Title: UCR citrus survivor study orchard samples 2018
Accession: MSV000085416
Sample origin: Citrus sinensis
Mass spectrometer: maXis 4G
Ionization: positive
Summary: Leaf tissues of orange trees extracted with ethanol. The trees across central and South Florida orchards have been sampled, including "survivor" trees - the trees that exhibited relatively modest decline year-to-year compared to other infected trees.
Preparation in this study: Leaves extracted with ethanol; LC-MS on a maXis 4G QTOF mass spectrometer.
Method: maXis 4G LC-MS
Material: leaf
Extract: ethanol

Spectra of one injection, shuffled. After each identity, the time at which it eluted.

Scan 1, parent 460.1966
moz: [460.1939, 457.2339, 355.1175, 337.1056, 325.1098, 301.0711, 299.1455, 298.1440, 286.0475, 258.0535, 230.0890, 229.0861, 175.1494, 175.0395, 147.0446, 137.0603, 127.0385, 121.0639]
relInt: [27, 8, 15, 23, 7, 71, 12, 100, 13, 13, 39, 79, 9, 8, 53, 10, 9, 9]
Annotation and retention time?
Assigned ions: 301.0711 C16H13O6+, 298.1440 C18H20NO3+, 229.0861 C14H13O3+. Likely formula C24H29NO8 ([M+H]+, ion C24H30NO8+). (p = 0.94). Retention time: 158 s.
Structure candidates for C24H29NO8 [M+H]+, most likely first: 19% CN(CCc1ccc(OC2OC(CO)C(O)C(O)C2O)cc1)C(=O)C=Cc1ccc(O)cc1 (in silico); 81% none of these

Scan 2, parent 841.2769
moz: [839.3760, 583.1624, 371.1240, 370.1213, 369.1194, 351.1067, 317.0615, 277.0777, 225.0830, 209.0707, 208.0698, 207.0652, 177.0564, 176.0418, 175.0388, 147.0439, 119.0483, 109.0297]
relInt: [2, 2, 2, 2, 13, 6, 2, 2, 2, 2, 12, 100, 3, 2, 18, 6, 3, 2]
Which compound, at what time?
Main product ions: 207.0652 C11H11O4+, 175.0388 C10H7O3+. The ion is C38H49O21+. (p = 0.95). Retention time: 168 s.

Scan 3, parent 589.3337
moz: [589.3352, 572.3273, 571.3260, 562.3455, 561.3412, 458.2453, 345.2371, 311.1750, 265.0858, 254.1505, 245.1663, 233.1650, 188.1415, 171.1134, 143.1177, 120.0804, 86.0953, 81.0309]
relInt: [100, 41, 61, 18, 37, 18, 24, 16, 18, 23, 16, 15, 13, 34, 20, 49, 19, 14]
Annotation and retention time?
Fragments: 571.3260 C29H43N6O6+, 561.3412 C28H45N6O6+, 254.1505 C12H20N3O3+, 171.1134 C8H15N2O2+, 143.1177 C7H15N2O+, 120.0804 C8H10N+. Likely formula C29H44N6O7 ([M+H]+, ion C29H45N6O7+). Class: Carboxylic acids and derivatives. (p = 0.96). Retention time: 270 s.

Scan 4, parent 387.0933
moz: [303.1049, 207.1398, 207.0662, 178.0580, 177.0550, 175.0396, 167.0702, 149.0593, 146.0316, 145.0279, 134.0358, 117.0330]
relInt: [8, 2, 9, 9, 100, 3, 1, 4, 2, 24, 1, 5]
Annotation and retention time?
Peaks explained: 177.0550 C10H9O3+, 145.0279 C9H5O2+, 117.0330 C8H5O+. Likely formula C16H18O11 ([M+H]+, ion C16H19O11+). (p = 0.97). Retention time: 100 s.
Structure candidates for C16H18O11 [M+H]+, most likely first: 30% O-Feruloylgalactaric acid, COc1cc(C=CC(=O)OC(C(=O)O)C(O)C(O)C(O)C(=O)O)ccc1O; 70% none of these

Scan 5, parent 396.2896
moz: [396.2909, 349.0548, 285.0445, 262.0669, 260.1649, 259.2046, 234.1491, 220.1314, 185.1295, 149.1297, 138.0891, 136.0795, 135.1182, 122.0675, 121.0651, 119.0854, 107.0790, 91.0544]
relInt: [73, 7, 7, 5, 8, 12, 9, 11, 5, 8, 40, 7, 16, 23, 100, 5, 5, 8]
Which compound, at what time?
Main product ions: 259.2046 C18H27O+, 234.1491 C14H20NO2+, 121.0651 C8H9O+. The ion is C26H38NO2+. (p = 0.99). Retention time: 507 s.

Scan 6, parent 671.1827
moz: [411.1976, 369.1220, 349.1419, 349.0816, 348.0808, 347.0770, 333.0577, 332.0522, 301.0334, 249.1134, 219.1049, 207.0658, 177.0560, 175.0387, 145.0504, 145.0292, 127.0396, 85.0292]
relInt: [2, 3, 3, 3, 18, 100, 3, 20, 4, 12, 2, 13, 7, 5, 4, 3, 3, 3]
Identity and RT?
Peaks explained: 347.0770 C17H15O8+, 207.0658 C11H11O4+, 175.0387 C10H7O3+. The ion is C29H35O18+. Class: Flavonoids. (p = 1.00). Retention time: 135 s.

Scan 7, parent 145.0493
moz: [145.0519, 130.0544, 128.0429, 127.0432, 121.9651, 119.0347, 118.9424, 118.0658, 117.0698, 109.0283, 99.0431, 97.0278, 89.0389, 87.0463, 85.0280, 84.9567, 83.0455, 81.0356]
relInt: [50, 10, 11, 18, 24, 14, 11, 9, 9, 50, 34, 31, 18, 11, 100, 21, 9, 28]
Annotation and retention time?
Main product ions: 109.0283 C6H5O2+, 99.0431 C5H7O2+, 85.0280 C4H5O2+. The ion is C6H9O4+. (p = 1.00). Retention time: 35 s.

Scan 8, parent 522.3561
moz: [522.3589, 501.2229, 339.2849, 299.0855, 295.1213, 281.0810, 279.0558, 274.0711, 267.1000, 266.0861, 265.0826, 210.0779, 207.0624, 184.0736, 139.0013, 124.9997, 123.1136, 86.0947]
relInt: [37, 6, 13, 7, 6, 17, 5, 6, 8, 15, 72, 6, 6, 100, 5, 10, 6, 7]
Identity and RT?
Peaks explained: 267.1000 C10H20O6P+, 265.0826 C10H18O6P+, 184.0736 C5H15NO4P+, 124.9997 C2H6O4P+. The ion is C26H53NO7P+. Class: Glycerophospholipids. (p = 0.98). Retention time: 441 s.

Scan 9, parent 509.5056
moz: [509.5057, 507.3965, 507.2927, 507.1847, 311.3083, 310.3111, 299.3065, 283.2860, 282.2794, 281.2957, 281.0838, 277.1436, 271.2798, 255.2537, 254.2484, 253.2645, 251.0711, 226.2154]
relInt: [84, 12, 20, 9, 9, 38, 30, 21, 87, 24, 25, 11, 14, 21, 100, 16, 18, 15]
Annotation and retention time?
Peaks explained: 310.3111 C20H40NO+, 299.3065 C18H39N2O+, 282.2794 C18H36NO+, 281.2957 C18H37N2+, 254.2484 C16H32NO+, 253.2645 C16H33N2+. Likely formula C32H64N2O2 ([M+H]+, ion C32H65N2O2+). Class: Fatty Acyls. (p = 0.90). Retention time: 792 s.
Structure candidates for C32H64N2O2 [M+H]+, most likely first: 50% N-[2-(tetradecanoylamino)ethyl]hexadecanamide, CCCCCCCCCCCCCCCC(=O)NCCNC(=O)CCCCCCCCCCCCC; 50% none of these

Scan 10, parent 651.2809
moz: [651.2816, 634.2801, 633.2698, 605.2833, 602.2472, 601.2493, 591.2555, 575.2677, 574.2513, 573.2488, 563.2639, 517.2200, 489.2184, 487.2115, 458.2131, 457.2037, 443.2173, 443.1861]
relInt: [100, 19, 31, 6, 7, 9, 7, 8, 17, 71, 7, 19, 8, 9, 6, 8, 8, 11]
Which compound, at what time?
Fragments: 633.2698 C37H37N4O6+, 573.2488 C35H33N4O4+. Likely formula C37H38N4O7 ([M+H]+, ion C37H39N4O7+). Class: Tetrapyrroles and derivatives. (p = 0.95). Retention time: 593 s.
Structure candidates for C37H38N4O7 [M+H]+, most likely first: 7% Petasiphyll A, C=Cc1c(C)c2cc3nc(c4c5[nH]c(cc6nc(cc1[nH]2)C(C=O)=C6CC)c(C)c5C(=O)C4(OC)C(=O)OC)C(CCC(=O)OC)C3C; 4% C=CC1=C(C)C2=NC1=CC1=NC(=CC3=NC4=C(C5=NC(=C2)C(C)C5CCC(=O)OCC)C(O)(C(=O)OC)OC(=O)C4=C3C)C(CC)=C1C (in silico); 3% C=Cc1c(C)c2cc3nc(c4c5[nH]c(cc6nc(cc1[nH]2)C(C)=C6CC)c(C)c5C(=O)C4(O)C(=O)OC)C(CC(O)C(=O)OCC)=C3C (in silico); 86% none of these

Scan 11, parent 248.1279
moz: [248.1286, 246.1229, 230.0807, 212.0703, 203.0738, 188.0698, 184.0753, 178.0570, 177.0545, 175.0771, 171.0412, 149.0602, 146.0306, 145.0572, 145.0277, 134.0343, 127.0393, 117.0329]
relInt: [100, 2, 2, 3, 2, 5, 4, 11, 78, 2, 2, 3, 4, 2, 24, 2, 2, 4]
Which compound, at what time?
Fragment formulas: 188.0698 C11H10NO2+, 184.0753 C12H10NO+, 177.0545 C10H9O3+, 149.0602 C9H9O2+, 145.0277 C9H5O2+, 117.0329 C8H5O+. The ion is C14H18NO3+. Class: Cinnamic acids and derivatives. (p = 1.00). Retention time: 89 s.

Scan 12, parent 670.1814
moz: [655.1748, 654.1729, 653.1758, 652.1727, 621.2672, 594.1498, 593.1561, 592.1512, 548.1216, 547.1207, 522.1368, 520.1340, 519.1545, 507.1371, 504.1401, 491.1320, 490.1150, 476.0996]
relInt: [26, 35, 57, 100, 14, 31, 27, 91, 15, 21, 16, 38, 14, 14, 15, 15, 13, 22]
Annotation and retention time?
Best formula C37H22F3N7O3 as [M+H]+; not identified further. Retention time: 580 s.

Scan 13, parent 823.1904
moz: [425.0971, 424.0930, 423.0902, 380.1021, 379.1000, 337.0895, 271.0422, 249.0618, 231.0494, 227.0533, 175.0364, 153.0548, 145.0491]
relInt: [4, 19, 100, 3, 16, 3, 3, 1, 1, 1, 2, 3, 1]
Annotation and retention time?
The ion is C34H40NaO22+. (p = 0.96). Retention time: 146 s.

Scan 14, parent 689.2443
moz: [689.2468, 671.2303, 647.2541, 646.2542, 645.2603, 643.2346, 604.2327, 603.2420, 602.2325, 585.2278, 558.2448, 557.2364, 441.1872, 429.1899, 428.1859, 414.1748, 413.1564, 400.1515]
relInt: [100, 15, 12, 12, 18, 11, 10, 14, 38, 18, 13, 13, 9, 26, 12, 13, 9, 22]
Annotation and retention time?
Level 4: C34H39F2N2O9P | [M+H]+. Retention time: 469 s.

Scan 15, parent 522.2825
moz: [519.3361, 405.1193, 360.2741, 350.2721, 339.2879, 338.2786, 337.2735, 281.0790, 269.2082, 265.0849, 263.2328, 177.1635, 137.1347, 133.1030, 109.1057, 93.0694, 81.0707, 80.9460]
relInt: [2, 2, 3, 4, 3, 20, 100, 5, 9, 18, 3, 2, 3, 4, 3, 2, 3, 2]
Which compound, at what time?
Main product ions: 337.2735 C21H37O3+, 281.0790 C10H18O7P+, 265.0849 C17H13O3+. The ion is C24H45NO9P+. Class: Glycerophospholipids. (p = 0.99). Retention time: 399 s.

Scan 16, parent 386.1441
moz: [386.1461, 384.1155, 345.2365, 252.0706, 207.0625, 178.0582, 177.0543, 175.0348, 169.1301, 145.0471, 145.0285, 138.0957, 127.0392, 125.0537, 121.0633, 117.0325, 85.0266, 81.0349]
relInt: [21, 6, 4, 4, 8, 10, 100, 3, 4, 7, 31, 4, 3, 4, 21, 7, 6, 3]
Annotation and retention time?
Fragment formulas: 252.0706 C8H14NO8+, 177.0543 C10H9O3+, 145.0285 C9H5O2+, 117.0325 C8H5O+. The ion is C17H24NO9+. (p = 0.90). Retention time: 69 s.
Structure candidates for C17H20O9 [M+NH4]+, most likely first: 26% 3-O-Feruloylquinic acid, COc1cc(C=CC(=O)OC2CC(O)(C(=O)O)CC(O)C2O)ccc1O; 4% COc1cc(C=CC(=O)OC2CC(O)(OC=O)CC(O)C2O)ccc1O; 4% 4-Feruloylquinic acid, COc1cc(C=CC(=O)OC2C(O)CC(O)(C(=O)O)CC2O)ccc1O; 66% none of these

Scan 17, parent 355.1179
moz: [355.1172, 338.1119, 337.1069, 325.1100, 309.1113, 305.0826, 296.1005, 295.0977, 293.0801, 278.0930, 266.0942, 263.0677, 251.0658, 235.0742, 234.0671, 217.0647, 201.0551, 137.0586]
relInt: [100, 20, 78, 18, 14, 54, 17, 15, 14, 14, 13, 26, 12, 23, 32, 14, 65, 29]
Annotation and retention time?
Assigned ions: 337.1069 C20H17O5+, 309.1113 C19H17O4+, 217.0647 C16H9O+, 201.0551 C12H9O3+. The ion is C20H19O6+. Possibly formed in the source. (p = 0.99). Retention time: 208 s.

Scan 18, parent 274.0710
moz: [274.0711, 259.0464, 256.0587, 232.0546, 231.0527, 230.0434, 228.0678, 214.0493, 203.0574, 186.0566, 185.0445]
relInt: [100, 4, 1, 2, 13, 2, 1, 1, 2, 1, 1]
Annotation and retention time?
Fragments: 214.0493 C12H8NO3+, 185.0445 C8H9O5+. Likely formula C14H11NO5 ([M+H]+, ion C14H12NO5+). (p = 0.99). Retention time: 209 s.
